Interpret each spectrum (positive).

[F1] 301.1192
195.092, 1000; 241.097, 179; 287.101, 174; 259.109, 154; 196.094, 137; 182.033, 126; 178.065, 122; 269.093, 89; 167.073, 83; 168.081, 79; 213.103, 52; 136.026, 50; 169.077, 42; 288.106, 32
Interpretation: Ion C16H17N2O4+, likely [M+H]+ of C16H16N2O4; structure open. Class: Carboxylic acids and derivatives. RT 4.5 min.
Ranked candidates for C16H16N2O4 [M+H]+: COC(=O)c1ccc(NC(Cc2ccccc2)C(=O)O)cn1 (in silico): 0.22; other: 0.78
Peak formulas, by exact mass: 168.081 C12H10N+; 169.077 C11H9N2+; 178.065 C13H8N+; 182.033 C7H6N2O4+•; 195.092 C13H11N2+; 213.103 C13H13N2O+; 241.097 C14H13N2O2+; 259.109 C14H15N2O3+; 269.093 C15H13N2O3+

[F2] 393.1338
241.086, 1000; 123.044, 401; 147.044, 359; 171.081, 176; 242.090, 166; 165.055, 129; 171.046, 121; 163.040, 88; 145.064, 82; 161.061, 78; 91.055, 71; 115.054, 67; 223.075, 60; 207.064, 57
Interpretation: Ion C23H21O6+, likely [M+H]+ of C23H20O6; structure open. RT 5.0 min.
Ranked candidates for C23H20O6 [M+H]+: Oc1ccc(C2Oc3c(C=Cc4ccccc4)c(O)cc(O)c3CC2O)cc1O (in silico): 0.17; other: 0.83
Peak formulas, by exact mass: 91.055 C7H7+; 115.054 C9H7+; 123.044 C7H7O2+; 147.044 C9H7O2+; 161.061 C10H9O2+; 165.055 C9H9O3+; 171.081 C12H11O+; 223.075 C15H11O2+; 241.086 C15H13O3+

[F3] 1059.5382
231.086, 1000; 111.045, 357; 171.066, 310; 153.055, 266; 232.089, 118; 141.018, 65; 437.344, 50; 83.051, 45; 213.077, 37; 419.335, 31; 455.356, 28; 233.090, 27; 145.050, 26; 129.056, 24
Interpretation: The ion is C52H83O22+. Class: Prenol lipids. RT 5.3 min.
Peak formulas, by exact mass: 111.045 C6H7O2+; 141.018 C6H5O4+; 153.055 C8H9O3+; 171.066 C8H11O4+; 231.086 C10H15O6+; 437.344 C30H45O2+

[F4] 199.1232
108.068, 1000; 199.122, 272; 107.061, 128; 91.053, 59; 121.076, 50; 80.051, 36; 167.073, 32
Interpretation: Ion C13H15N2+, likely [M+H]+ of C13H14N2; structure open. RT 5.4 min.
Peak formulas, by exact mass: 107.061 C6H7N2+; 108.068 C6H8N2+•; 121.076 C7H9N2+; 199.122 C13H15N2+ (precursor)

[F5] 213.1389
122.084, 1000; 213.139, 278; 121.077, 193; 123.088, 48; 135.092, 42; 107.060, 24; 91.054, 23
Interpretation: Ion C14H17N2+, likely [M+H]+ of C14H16N2; structure open. RT 5.7 min.
Ranked candidates for C14H16N2 [M+H]+: 3,5-dimethyl-2-(2-phenylethyl)pyrazine, Cc1cnc(CCc2ccccc2)c(C)n1: 0.09; 2,5-dimethyl-3-(2-phenylethyl)pyrazine, Cc1cnc(C)c(CCc2ccccc2)n1 (in silico): 0.03; other: 0.88
Peak formulas, by exact mass: 121.077 C7H9N2+; 122.084 C7H10N2+•; 135.092 C8H11N2+; 213.139 C14H17N2+ (precursor)

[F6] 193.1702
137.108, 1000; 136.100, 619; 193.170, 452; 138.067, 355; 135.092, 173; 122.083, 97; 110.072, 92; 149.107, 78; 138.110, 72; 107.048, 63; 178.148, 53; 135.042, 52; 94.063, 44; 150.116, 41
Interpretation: Ion C12H21N2+, likely [M+H]+ of C12H20N2; structure open. Class: Diazines. RT 5.7 min.
Ranked candidates for C12H20N2 [M+H]+: Pyrazine, trimethyl(3-methylbutyl)-, Cc1nc(C)c(CCC(C)C)nc1C: 0.49; 2,3,5-Trimethyl-6-(2-methylbutyl)pyrazine, CCC(C)Cc1nc(C)c(C)nc1C: 0.15; other: 0.36
Peak formulas, by exact mass: 135.092 C8H11N2+; 136.100 C8H12N2+•; 137.108 C8H13N2+; 149.107 C9H13N2+; 193.170 C12H21N2+ (precursor)

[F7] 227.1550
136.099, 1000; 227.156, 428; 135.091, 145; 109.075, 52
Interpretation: Ion C15H19N2+, likely [M+H]+ of C15H18N2; structure open. RT 5.7 min.
Peak formulas, by exact mass: 135.091 C8H11N2+; 136.099 C8H12N2+•; 227.156 C15H19N2+ (precursor)

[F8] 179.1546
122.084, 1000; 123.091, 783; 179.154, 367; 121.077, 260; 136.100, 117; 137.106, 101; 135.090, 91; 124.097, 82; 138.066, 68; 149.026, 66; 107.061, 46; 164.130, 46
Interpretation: Ion C11H19N2+, likely [M+H]+ of C11H18N2; structure open. Class: Diazines. RT 5.7 min.
Ranked candidates for C11H18N2 [M+H]+: Cc1cnc(C)c(CCC(C)C)n1: 0.48; 3,5-dimethyl-2-(3-methylbutyl)pyrazine, Cc1cnc(CCC(C)C)c(C)n1: 0.12; 5-Isopentyl-2,3-dimethylpyrazine, Cc1ncc(CCC(C)C)nc1C: 0.04; other: 0.36
Peak formulas, by exact mass: 107.061 C6H7N2+; 121.077 C7H9N2+; 122.084 C7H10N2+•; 123.091 C7H11N2+; 136.100 C8H12N2+•; 179.154 C11H19N2+ (precursor)

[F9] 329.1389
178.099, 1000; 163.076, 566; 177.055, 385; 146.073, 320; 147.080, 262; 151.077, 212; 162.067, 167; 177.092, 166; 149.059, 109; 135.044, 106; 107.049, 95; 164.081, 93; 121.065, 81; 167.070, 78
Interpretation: The ion is C19H21O5+. RT 6.2 min.
Ranked candidates: Kadsurenin M, COc1ccc(C2Oc3c(OC)cc(C=O)cc3C2C)cc1OC as [M+H]+: 0.05; COc1ccc(C2Oc3cc(C(C)=O)ccc3OC2C)cc1OC as [M+H]+ (in silico): 0.04; COc1ccc(C(O)C(C)Oc2ccc(C=O)cc2OC)cc1OC as [M+H-H2O]+ (in silico): 0.03; other: 0.88
Peak formulas, by exact mass: 107.049 C7H7O+; 121.065 C8H9O+; 135.044 C8H7O2+; 146.073 C10H10O+•; 149.059 C9H9O2+; 162.067 C10H10O2+•; 163.076 C10H11O2+; 167.070 C9H11O3+; 177.055 C10H9O3+; 177.092 C11H13O2+; 178.099 C11H14O2+•

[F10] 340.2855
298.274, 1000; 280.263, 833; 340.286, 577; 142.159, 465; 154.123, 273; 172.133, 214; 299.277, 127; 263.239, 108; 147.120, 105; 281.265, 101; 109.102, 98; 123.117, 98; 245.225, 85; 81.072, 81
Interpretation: The ion is C20H38NO3+. RT 7.9 min.
Peak formulas, by exact mass: 109.102 C8H13+; 123.117 C9H15+; 142.159 C9H20N+; 154.123 C9H16NO+; 172.133 C9H18NO2+; 280.263 C18H34NO+; 298.274 C18H36NO2+; 340.286 C20H38NO3+ (precursor)

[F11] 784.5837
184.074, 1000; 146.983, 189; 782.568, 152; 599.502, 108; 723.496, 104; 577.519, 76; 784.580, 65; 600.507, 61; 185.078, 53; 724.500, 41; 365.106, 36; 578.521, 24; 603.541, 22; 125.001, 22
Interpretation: Ion C44H83NO8P+, likely [M+H]+ of C44H82NO8P; structure open. Class: Glycerophospholipids. RT 9.1 min.
Peak formulas, by exact mass: 184.074 C5H15NO4P+; 577.519 C37H69O4+; 599.502 C39H67O4+; 784.580 C44H83NO8P+ (precursor)

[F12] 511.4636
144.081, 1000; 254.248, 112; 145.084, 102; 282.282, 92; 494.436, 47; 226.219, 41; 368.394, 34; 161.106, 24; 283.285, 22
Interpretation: C34H58N2O, seen as [M+H]+. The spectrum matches tryptamine-C24:0, CCCCCCCCCCCCCCCCCCCCCCCC(=O)NCCc1c[nH]c2ccccc12 (MSI level 2). Chain isomers are possible. Belongs to Organoheterocyclic compounds / Indoles and derivatives. RT 11.2 min.
Peak formulas, by exact mass: 144.081 C10H10N+; 494.436 C34H56NO+

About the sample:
Source given for the study: food metagenome
MS platform: maXis
Run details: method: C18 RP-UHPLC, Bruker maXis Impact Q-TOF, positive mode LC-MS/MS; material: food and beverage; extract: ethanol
Project: Global Foodomics dataset 3500
